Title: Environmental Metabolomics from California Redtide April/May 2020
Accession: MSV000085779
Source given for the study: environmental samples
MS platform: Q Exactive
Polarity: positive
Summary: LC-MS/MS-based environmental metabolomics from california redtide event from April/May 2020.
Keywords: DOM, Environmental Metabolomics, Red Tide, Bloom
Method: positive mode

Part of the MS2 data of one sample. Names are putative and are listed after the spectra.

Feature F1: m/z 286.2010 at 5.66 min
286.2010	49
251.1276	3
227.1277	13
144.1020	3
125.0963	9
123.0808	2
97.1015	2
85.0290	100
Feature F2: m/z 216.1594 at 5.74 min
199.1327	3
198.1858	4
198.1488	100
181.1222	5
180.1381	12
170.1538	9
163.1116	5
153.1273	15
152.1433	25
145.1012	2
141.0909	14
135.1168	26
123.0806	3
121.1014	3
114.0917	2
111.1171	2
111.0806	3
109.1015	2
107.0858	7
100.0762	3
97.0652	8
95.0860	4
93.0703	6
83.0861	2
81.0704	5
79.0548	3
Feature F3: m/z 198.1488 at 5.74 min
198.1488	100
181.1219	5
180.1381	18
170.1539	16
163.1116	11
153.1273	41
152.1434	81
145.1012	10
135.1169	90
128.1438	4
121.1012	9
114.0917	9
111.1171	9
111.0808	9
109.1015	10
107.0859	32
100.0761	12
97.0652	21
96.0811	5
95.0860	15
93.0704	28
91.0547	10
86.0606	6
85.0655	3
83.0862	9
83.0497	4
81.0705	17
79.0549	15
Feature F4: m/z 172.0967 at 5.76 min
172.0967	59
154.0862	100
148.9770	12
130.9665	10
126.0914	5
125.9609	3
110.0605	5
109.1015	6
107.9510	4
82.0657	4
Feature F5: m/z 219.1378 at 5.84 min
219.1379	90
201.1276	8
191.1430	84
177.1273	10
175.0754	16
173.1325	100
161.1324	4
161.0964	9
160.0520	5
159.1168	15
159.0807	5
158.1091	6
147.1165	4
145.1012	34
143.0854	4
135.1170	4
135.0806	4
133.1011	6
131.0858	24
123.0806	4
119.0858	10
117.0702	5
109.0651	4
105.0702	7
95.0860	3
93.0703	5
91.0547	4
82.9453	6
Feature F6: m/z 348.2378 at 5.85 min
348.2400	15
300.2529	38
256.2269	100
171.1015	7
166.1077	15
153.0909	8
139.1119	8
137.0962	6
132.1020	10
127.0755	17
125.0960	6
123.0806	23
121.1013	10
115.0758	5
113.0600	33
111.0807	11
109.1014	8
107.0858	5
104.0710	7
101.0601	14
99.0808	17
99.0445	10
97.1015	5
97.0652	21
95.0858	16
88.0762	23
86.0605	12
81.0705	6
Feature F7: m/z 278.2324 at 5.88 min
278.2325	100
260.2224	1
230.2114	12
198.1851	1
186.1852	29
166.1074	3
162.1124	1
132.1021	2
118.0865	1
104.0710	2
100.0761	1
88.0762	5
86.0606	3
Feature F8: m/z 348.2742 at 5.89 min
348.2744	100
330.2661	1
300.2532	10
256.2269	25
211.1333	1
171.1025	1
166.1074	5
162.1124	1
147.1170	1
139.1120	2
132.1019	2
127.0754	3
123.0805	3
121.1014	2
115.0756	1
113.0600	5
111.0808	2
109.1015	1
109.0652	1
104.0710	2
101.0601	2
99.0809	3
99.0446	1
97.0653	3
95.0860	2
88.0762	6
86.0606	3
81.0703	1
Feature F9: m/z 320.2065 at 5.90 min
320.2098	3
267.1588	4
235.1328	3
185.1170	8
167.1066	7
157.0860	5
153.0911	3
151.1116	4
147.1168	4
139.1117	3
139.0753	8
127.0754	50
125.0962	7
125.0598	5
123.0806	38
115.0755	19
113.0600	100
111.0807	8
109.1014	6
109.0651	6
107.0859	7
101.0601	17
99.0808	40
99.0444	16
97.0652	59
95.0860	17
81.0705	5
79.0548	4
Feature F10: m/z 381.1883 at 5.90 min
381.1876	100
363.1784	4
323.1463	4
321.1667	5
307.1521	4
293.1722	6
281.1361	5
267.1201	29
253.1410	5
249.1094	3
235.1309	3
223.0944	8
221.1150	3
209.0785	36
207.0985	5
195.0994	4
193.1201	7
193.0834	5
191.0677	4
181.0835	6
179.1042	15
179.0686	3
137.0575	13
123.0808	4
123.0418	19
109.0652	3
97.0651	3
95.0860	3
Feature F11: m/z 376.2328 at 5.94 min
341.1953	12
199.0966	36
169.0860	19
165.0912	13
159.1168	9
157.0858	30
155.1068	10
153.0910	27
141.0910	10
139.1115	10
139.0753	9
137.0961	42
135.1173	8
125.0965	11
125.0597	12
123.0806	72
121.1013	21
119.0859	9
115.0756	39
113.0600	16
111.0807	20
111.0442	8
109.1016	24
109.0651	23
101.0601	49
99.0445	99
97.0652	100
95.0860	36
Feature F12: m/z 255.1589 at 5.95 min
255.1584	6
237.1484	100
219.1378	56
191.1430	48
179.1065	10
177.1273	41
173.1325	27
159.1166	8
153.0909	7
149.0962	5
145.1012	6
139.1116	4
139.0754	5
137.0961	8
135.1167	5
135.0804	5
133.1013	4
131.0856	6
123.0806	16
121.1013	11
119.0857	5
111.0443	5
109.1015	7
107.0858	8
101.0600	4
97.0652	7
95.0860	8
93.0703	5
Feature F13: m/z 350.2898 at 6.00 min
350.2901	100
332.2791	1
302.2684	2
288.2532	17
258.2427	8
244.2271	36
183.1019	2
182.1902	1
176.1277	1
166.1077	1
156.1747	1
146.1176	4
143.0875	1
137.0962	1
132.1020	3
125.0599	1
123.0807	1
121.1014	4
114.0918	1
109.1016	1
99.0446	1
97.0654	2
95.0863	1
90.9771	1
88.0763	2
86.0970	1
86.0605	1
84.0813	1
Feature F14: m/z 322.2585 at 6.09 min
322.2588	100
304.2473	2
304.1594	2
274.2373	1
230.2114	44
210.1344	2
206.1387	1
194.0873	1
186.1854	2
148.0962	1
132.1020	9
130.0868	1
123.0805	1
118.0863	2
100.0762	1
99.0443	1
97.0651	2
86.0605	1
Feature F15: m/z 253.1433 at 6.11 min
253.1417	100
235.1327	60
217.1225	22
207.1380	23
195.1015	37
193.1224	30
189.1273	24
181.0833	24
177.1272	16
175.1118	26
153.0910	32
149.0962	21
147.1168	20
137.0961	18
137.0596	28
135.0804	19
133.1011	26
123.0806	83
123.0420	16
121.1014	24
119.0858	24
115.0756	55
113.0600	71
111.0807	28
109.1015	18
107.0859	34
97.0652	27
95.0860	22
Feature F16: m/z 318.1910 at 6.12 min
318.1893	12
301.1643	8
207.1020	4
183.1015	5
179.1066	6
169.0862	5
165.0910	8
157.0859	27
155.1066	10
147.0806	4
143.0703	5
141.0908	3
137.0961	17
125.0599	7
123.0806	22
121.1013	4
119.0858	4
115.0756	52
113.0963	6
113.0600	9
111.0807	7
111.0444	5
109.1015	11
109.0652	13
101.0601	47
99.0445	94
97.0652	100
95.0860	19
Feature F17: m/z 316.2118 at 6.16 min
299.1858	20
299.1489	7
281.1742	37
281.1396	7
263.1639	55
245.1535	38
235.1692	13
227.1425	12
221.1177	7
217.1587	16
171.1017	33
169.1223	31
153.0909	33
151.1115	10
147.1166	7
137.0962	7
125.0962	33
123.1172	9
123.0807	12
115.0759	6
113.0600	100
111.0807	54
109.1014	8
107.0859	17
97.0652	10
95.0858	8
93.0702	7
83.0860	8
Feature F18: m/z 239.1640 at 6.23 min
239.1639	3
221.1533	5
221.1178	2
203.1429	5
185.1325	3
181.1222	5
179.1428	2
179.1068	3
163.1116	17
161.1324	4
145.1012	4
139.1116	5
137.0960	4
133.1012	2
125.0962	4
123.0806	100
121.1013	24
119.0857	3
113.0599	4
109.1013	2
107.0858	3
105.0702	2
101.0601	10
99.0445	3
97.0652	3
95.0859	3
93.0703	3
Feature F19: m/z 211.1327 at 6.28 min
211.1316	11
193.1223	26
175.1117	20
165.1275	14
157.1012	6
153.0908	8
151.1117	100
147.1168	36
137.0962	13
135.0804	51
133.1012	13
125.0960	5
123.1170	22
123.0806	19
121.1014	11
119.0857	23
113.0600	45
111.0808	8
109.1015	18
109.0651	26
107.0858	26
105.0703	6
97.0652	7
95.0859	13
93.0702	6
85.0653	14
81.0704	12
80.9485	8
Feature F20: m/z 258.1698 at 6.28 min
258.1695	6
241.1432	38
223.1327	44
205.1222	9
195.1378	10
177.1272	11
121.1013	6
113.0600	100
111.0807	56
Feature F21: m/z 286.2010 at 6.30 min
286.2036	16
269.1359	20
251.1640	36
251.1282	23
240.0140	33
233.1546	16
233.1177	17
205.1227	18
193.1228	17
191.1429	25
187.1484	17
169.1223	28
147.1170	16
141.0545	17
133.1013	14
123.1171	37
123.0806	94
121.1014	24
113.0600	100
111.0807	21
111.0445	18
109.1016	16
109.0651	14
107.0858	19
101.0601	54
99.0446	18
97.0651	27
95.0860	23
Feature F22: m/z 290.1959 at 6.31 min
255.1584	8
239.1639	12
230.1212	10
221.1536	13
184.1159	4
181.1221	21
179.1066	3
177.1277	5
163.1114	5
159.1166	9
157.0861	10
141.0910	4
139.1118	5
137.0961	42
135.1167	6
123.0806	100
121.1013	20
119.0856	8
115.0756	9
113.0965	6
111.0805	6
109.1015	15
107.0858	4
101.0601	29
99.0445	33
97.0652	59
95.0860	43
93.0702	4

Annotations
F1 (286.2010): Composition C15H28NO4+; not identified further.
Peak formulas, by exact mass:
286.2010 precursor
227.1277 C12H19O4+ (loss of C3H9N)
125.0963 C8H13O+ (loss of C7H15NO3)
85.0290 C4H5O2+
F2 (216.1594): Likely formula C11H21NO3 ([M+H]+, ion C11H22NO3+).
Peak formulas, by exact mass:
198.1488 C11H20NO2+ (loss of H2O)
181.1222 C11H17O2+ (loss of H2O + NH3)
180.1381 C11H18NO+ (loss of 2 H2O)
170.1538 C10H20NO+ (loss of CH2O2)
163.1116 C11H15O+ (loss of 2 H2O + NH3)
153.1273 C10H17O+ (loss of CH5NO2)
152.1433 C10H18N+ (loss of CH2O2 + H2O)
141.0909 C8H13O2+ (loss of C3H9NO)
135.1168 C10H15+ (loss of CH7NO3)
107.0858 C8H11+ (loss of C3H11NO3)
97.0652 C6H9O+ (loss of C5H13NO2)
95.0860 C7H11+ (loss of C4H11NO3)
93.0703 C7H9+ (loss of C4H13NO3)
81.0704 C6H9+ (loss of C5H13NO3)
Ranked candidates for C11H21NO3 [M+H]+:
11-amino-11-oxoundecanoic acid, NC(=O)CCCCCCCCCC(=O)O (in silico), p=0.19
11-amino-2-oxoundecanoic acid, NCCCCCCCCCC(=O)C(=O)O, p=0.03
something else, p=0.78
F3 (198.1488): Composition C11H20NO2+; not identified further.
Peak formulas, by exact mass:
198.1488 precursor
181.1219 C11H17O2+ (loss of NH3)
180.1381 C11H18NO+ (loss of H2O)
170.1539 C10H20NO+ (loss of CO)
163.1116 C11H15O+ (loss of H2O + NH3)
153.1273 C10H17O+ (loss of CH3NO)
152.1434 C10H18N+ (loss of CH2O2)
145.1012 C11H13+ (loss of 2 H2O + NH3)
135.1169 C10H15+ (loss of CH5NO2)
114.0917 C6H12NO+ (loss of C5H8O)
111.1171 C8H15+ (loss of C3H5NO2)
111.0808 C7H11O+ (loss of C4H9NO)
109.1015 C8H13+ (loss of C3H7NO2)
107.0859 C8H11+ (loss of C3H9NO2)
100.0761 C5H10NO+ (loss of C6H10O)
97.0652 C6H9O+ (loss of C5H11NO)
96.0811 C6H10N+ (loss of C5H10O2)
95.0860 C7H11+ (loss of C4H9NO2)
93.0704 C7H9+ (loss of C4H11NO2)
91.0547 C7H7+ (loss of C4H13NO2)
86.0606 C4H8NO+ (loss of C7H12O)
83.0862 C6H11+ (loss of C5H9NO2)
83.0497 C5H7O+ (loss of C6H13NO)
81.0705 C6H9+ (loss of C5H11NO2)
79.0549 C6H7+ (loss of C5H13NO2)
F4 (172.0967): Likely formula C8H13NO3 ([M+H]+, ion C8H14NO3+).
Peak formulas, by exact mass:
172.0967 precursor
154.0862 C8H12NO2+ (loss of H2O)
126.0914 C7H12NO+ (loss of CH2O2)
110.0605 C6H8NO+ (loss of C2H6O2)
82.0657 C5H8N+ (loss of C3H6O3)
F5 (219.1378): Composition C14H19O2+; not identified further.
Peak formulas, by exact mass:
219.1379 precursor
201.1276 C14H17O+ (loss of H2O)
191.1430 C13H19O+ (loss of CO)
177.1273 C12H17O+ (loss of C2H2O)
175.0754 C11H11O2+ (loss of C3H8)
173.1325 C13H17+ (loss of CH2O2)
161.1324 C12H17+ (loss of C2H2O2)
161.0964 C11H13O+ (loss of C3H6O)
159.1168 C12H15+ (loss of C2H4O2)
159.0807 C11H11O+ (loss of C3H8O)
145.1012 C11H13+ (loss of C3H6O2)
133.1011 C10H13+ (loss of C4H6O2)
131.0858 C10H11+ (loss of C4H8O2)
119.0858 C9H11+ (loss of C5H8O2)
117.0702 C9H9+ (loss of C5H10O2)
105.0702 C8H9+ (loss of C6H10O2)
93.0703 C7H9+ (loss of C7H10O2)
91.0547 C7H7+ (loss of C7H12O2)
F6 (348.2378): Composition C17H34NO6+; not identified further.
Peak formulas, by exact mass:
348.2400 precursor
256.2269 C15H30NO2+ (loss of C2H4O4)
171.1015 C9H15O3+ (loss of C8H19NO3)
166.1077 C6H16NO4+ (loss of C11H18O2)
153.0909 C9H13O2+ (loss of C8H21NO4)
139.1119 C9H15O+
127.0755 C7H11O2+
125.0960 C8H13O+
115.0758 C6H11O2+
113.0600 C6H9O2+
111.0807 C7H11O+
109.1014 C8H13+
107.0858 C8H11+
101.0601 C5H9O2+
99.0808 C6H11O+
99.0445 C5H7O2+
97.1015 C7H13+
97.0652 C6H9O+
95.0858 C7H11+
81.0705 C6H9+
F7 (278.2324): Composition C14H32NO4+; not identified further.
Peak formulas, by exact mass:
278.2325 precursor
260.2224 C14H30NO3+ (loss of H2O)
230.2114 C13H28NO2+ (loss of CH4O2)
186.1852 C11H24NO+ (loss of C3H8O3)
166.1074 C6H16NO4+ (loss of C8H16)
132.1021 C6H14NO2+ (loss of C8H18O2)
104.0710 C4H10NO2+ (loss of C10H22O2)
88.0762 C4H10NO+ (loss of C10H22O3)
86.0606 C4H8NO+ (loss of C10H24O3)
F8 (348.2742): Tentative composition C18H38NO5+.
Peak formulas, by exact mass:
348.2744 precursor
300.2532 C17H34NO3+ (loss of CH4O2)
256.2269 C15H30NO2+ (loss of C3H8O3)
166.1074 C6H16NO4+ (loss of C12H22O)
147.1170 C11H15+
139.1120 C9H15O+
132.1019 C6H14NO2+
127.0754 C7H11O2+
115.0756 C6H11O2+
113.0600 C6H9O2+
111.0808 C7H11O+
109.1015 C8H13+
109.0652 C7H9O+
104.0710 C4H10NO2+
101.0601 C5H9O2+
99.0809 C6H11O+
99.0446 C5H7O2+
97.0653 C6H9O+
95.0860 C7H11+
88.0762 C4H10NO+
86.0606 C4H8NO+
81.0703 C6H9+
F9 (320.2065): Composition C15H30NO6+; not identified further.
Peak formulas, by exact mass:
320.2098 precursor
185.1170 C10H17O3+ (loss of C5H13NO3)
167.1066 C10H15O2+ (loss of C5H15NO4)
157.0860 C8H13O3+ (loss of C7H17NO3)
147.1168 C11H15+ (loss of C4H15NO6)
139.0753 C8H11O2+ (loss of C7H19NO4)
127.0754 C7H11O2+ (loss of C8H19NO4)
125.0962 C8H13O+ (loss of C7H17NO5)
125.0598 C7H9O2+ (loss of C8H21NO4)
115.0755 C6H11O2+
113.0600 C6H9O2+
111.0807 C7H11O+
109.1014 C8H13+
109.0651 C7H9O+
107.0859 C8H11+
101.0601 C5H9O2+
99.0808 C6H11O+
99.0444 C5H7O2+
97.0652 C6H9O+
95.0860 C7H11+
81.0705 C6H9+
F10 (381.1883): Likely formula C18H30O7 ([M+Na]+, ion C18H30NaO7+).
Peak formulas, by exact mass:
381.1876 precursor
363.1784 C18H28NaO6+ (loss of H2O)
323.1463 C15H24NaO6+ (loss of C3H6O)
307.1521 C15H24NaO5+ (loss of C3H6O2)
293.1722 C15H26NaO4+ (loss of C3H4O3)
281.1361 C13H22NaO5+ (loss of C5H8O2)
267.1201 C12H20NaO5+ (loss of C6H10O2)
253.1410 C12H22NaO4+ (loss of C6H8O3)
249.1094 C12H18NaO4+ (loss of C6H12O3)
235.1309 C12H20NaO3+ (loss of C6H10O4)
223.0944 C10H16NaO4+ (loss of C8H14O3)
221.1150 C11H18NaO3+ (loss of C7H12O4)
209.0785 C9H14NaO4+ (loss of C9H16O3)
195.0994 C9H16NaO3+ (loss of C9H14O4)
193.1201 C10H18NaO2+ (loss of C8H12O5)
193.0834 C9H14NaO3+ (loss of C9H16O4)
191.0677 C9H12NaO3+ (loss of C9H18O4)
181.0835 C8H14NaO3+
179.1042 C9H16NaO2+
179.0686 C8H12NaO3+
137.0575 C6H10NaO2+
123.0418 C5H8NaO2+
109.0652 C7H9O+
97.0651 C6H9O+
95.0860 C7H11+
F11 (376.2328): Likely formula C18H30O7 ([M+NH4]+, ion C18H34NO7+).
Peak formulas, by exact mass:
199.0966 C10H15O4+ (loss of C8H19NO3)
169.0860 C9H13O3+
165.0912 C10H13O2+
159.1168 C12H15+
157.0858 C8H13O3+
155.1068 C9H15O2+
153.0910 C9H13O2+
141.0910 C8H13O2+
139.1115 C9H15O+
139.0753 C8H11O2+
135.1173 C10H15+
125.0965 C8H13O+
125.0597 C7H9O2+
119.0859 C9H11+
115.0756 C6H11O2+
113.0600 C6H9O2+
111.0807 C7H11O+
111.0442 C6H7O2+
109.1016 C8H13+
109.0651 C7H9O+
101.0601 C5H9O2+
99.0445 C5H7O2+
97.0652 C6H9O+
95.0860 C7H11+
F12 (255.1589): Likely formula C14H22O4 ([M+H]+, ion C14H23O4+).
Peak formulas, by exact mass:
255.1584 precursor
237.1484 C14H21O3+ (loss of H2O)
219.1378 C14H19O2+ (loss of 2 H2O)
191.1430 C13H19O+ (loss of CH2O2 + H2O)
179.1065 C11H15O2+ (loss of C3H8O2)
177.1273 C12H17O+ (loss of C2H6O3)
173.1325 C13H17+ (loss of CH6O4)
159.1166 C12H15+ (loss of C2H8O4)
153.0909 C9H13O2+ (loss of C5H10O2)
149.0962 C10H13O+ (loss of C4H10O3)
145.1012 C11H13+ (loss of C3H10O4)
139.1116 C9H15O+ (loss of C5H8O3)
139.0754 C8H11O2+ (loss of C6H12O2)
135.1167 C10H15+ (loss of C4H8O4)
135.0804 C9H11O+ (loss of C5H12O3)
133.1013 C10H13+ (loss of C4H10O4)
131.0856 C10H11+ (loss of C4H12O4)
119.0857 C9H11+ (loss of C5H12O4)
111.0443 C6H7O2+ (loss of C8H16O2)
109.1015 C8H13+ (loss of C6H10O4)
107.0858 C8H11+ (loss of C6H12O4)
101.0600 C5H9O2+ (loss of C9H14O2)
97.0652 C6H9O+ (loss of C8H14O3)
95.0860 C7H11+ (loss of C7H12O4)
93.0703 C7H9+ (loss of C7H14O4)
F13 (350.2898): Composition C18H40NO5+; not identified further.
Peak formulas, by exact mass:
350.2901 precursor
288.2532 C16H34NO3+ (loss of C2H6O2)
258.2427 C15H32NO2+ (loss of C3H8O3)
244.2271 C14H30NO2+ (loss of C4H10O3)
183.1019 C10H15O3+ (loss of C8H25NO2)
146.1176 C7H16NO2+
132.1020 C6H14NO2+
97.0654 C6H9O+
88.0763 C4H10NO+
F14 (322.2585): Level 4: C16H36NO5+.
Peak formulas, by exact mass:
322.2588 precursor
230.2114 C13H28NO2+ (loss of C3H8O3)
186.1854 C11H24NO+ (loss of C5H12O4)
132.1020 C6H14NO2+ (loss of C10H22O3)
118.0863 C5H12NO2+
97.0651 C6H9O+
F15 (253.1433): No confident match or formula.
F16 (318.1910): Composition C15H28NO6+; not identified further.
Peak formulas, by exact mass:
318.1893 precursor
301.1643 C15H25O6+ (loss of NH3)
207.1020 C12H15O3+ (loss of C3H13NO3)
183.1015 C10H15O3+ (loss of C5H13NO3)
169.0862 C9H13O3+ (loss of C6H15NO3)
165.0910 C10H13O2+ (loss of C5H15NO4)
157.0859 C8H13O3+ (loss of C7H15NO3)
155.1066 C9H15O2+ (loss of C6H13NO4)
147.0806 C10H11O+ (loss of C5H17NO5)
143.0703 C7H11O3+ (loss of C8H17NO3)
125.0599 C7H9O2+ (loss of C8H19NO4)
119.0858 C9H11+ (loss of C6H17NO6)
115.0756 C6H11O2+
113.0963 C7H13O+
113.0600 C6H9O2+
111.0807 C7H11O+
111.0444 C6H7O2+
109.1015 C8H13+
109.0652 C7H9O+
101.0601 C5H9O2+
99.0445 C5H7O2+
97.0652 C6H9O+
95.0860 C7H11+
F17 (316.2118): Composition C16H30NO5+; not identified further.
Peak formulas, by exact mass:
299.1858 C16H27O5+ (loss of NH3)
263.1639 C16H23O3+ (loss of 2 H2O + NH3)
245.1535 C16H21O2+ (loss of H9NO3)
235.1692 C15H23O2+ (loss of CH7NO3)
221.1177 C13H17O3+ (loss of C3H13NO2)
217.1587 C15H21O+ (loss of CH9NO4)
171.1017 C9H15O3+ (loss of C7H15NO2)
169.1223 C10H17O2+ (loss of C6H13NO3)
153.0909 C9H13O2+ (loss of C7H17NO3)
151.1115 C10H15O+ (loss of C6H15NO4)
147.1166 C11H15+ (loss of C5H15NO5)
125.0962 C8H13O+ (loss of C8H17NO4)
123.1172 C9H15+ (loss of C7H15NO5)
115.0759 C6H11O2+
113.0600 C6H9O2+
111.0807 C7H11O+
109.1014 C8H13+
107.0859 C8H11+
97.0652 C6H9O+
95.0858 C7H11+
93.0702 C7H9+
83.0860 C6H11+
F18 (239.1640): Composition C14H23O3+; not identified further.
Peak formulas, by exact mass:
239.1639 precursor
221.1533 C14H21O2+ (loss of H2O)
203.1429 C14H19O+ (loss of 2 H2O)
181.1222 C11H17O2+ (loss of C3H6O)
163.1116 C11H15O+ (loss of C3H8O2)
161.1324 C12H17+ (loss of C2H6O3)
139.1116 C9H15O+ (loss of C5H8O2)
125.0962 C8H13O+ (loss of C6H10O2)
101.0601 C5H9O2+ (loss of C9H14O)
F19 (211.1327): Likely formula C12H18O3 ([M+H]+, ion C12H19O3+).
Peak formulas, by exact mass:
211.1316 precursor
193.1223 C12H17O2+ (loss of H2O)
175.1117 C12H15O+ (loss of 2 H2O)
165.1275 C11H17O+ (loss of CH2O2)
157.1012 C12H13+ (loss of 3 H2O)
153.0908 C9H13O2+ (loss of C3H6O)
151.1117 C10H15O+ (loss of C2H4O2)
147.1168 C11H15+ (loss of CH2O2 + H2O)
135.0804 C9H11O+ (loss of C3H8O2)
133.1012 C10H13+ (loss of C2H6O3)
125.0960 C8H13O+ (loss of C4H6O2)
123.1170 C9H15+ (loss of C3H4O3)
119.0857 C9H11+ (loss of C3H8O3)
113.0600 C6H9O2+ (loss of C6H10O)
111.0808 C7H11O+ (loss of C5H8O2)
109.1015 C8H13+ (loss of C4H6O3)
109.0651 C7H9O+ (loss of C5H10O2)
107.0858 C8H11+ (loss of C4H8O3)
105.0703 C8H9+ (loss of C4H10O3)
97.0652 C6H9O+ (loss of C6H10O2)
95.0859 C7H11+ (loss of C5H8O3)
93.0702 C7H9+ (loss of C5H10O3)
85.0653 C5H9O+ (loss of C7H10O2)
81.0704 C6H9+ (loss of C6H10O3)
F20 (258.1698): Composition C13H24NO4+; not identified further. Class: Lactones.
Peak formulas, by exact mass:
258.1695 precursor
241.1432 C13H21O4+ (loss of NH3)
223.1327 C13H19O3+ (loss of H2O + NH3)
205.1222 C13H17O2+ (loss of 2 H2O + NH3)
195.1378 C12H19O2+ (loss of CH5NO2)
177.1272 C12H17O+ (loss of CH7NO3)
113.0600 C6H9O2+ (loss of C7H15NO2)
111.0807 C7H11O+ (loss of C6H13NO3)
F21 (286.2010): Likely formula C15H24O4 ([M+NH4]+, ion C15H28NO4+).
Peak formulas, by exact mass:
286.2036 precursor
251.1640 C15H23O3+ (loss of H2O + NH3)
233.1546 C15H21O2+ (loss of 2 H2O + NH3)
205.1227 C13H17O2+ (loss of C2H11NO2)
193.1228 C12H17O2+ (loss of C3H11NO2)
191.1429 C13H19O+ (loss of C2H9NO3)
187.1484 C14H19+ (loss of CH9NO4)
169.1223 C10H17O2+ (loss of C5H11NO2)
147.1170 C11H15+ (loss of C4H13NO4)
141.0545 C7H9O3+ (loss of C8H19NO)
133.1013 C10H13+ (loss of C5H15NO4)
123.1171 C9H15+ (loss of C6H13NO4)
113.0600 C6H9O2+ (loss of C9H19NO2)
111.0807 C7H11O+ (loss of C8H17NO3)
111.0445 C6H7O2+ (loss of C9H21NO2)
109.1016 C8H13+ (loss of C7H15NO4)
109.0651 C7H9O+ (loss of C8H19NO3)
107.0858 C8H11+ (loss of C7H17NO4)
101.0601 C5H9O2+ (loss of C10H19NO2)
99.0446 C5H7O2+ (loss of C10H21NO2)
97.0651 C6H9O+ (loss of C9H19NO3)
95.0860 C7H11+ (loss of C8H17NO4)
F22 (290.1959): Likely formula C14H24O5 ([M+NH4]+, ion C14H28NO5+).
Peak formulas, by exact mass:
181.1221 C11H17O2+ (loss of C3H11NO3)
177.1277 C12H17O+ (loss of C2H11NO4)
163.1114 C11H15O+ (loss of C3H13NO4)
159.1166 C12H15+ (loss of C2H13NO5)
157.0861 C8H13O3+ (loss of C6H15NO2)
139.1118 C9H15O+ (loss of C5H13NO4)
135.1167 C10H15+ (loss of C4H13NO5)
119.0856 C9H11+ (loss of C5H17NO5)
115.0756 C6H11O2+ (loss of C8H17NO3)
113.0965 C7H13O+ (loss of C7H15NO4)
111.0805 C7H11O+ (loss of C7H17NO4)
109.1015 C8H13+ (loss of C6H15NO5)
101.0601 C5H9O2+ (loss of C9H19NO3)
99.0445 C5H7O2+ (loss of C9H21NO3)
97.0652 C6H9O+ (loss of C8H19NO4)
95.0860 C7H11+ (loss of C7H17NO5)
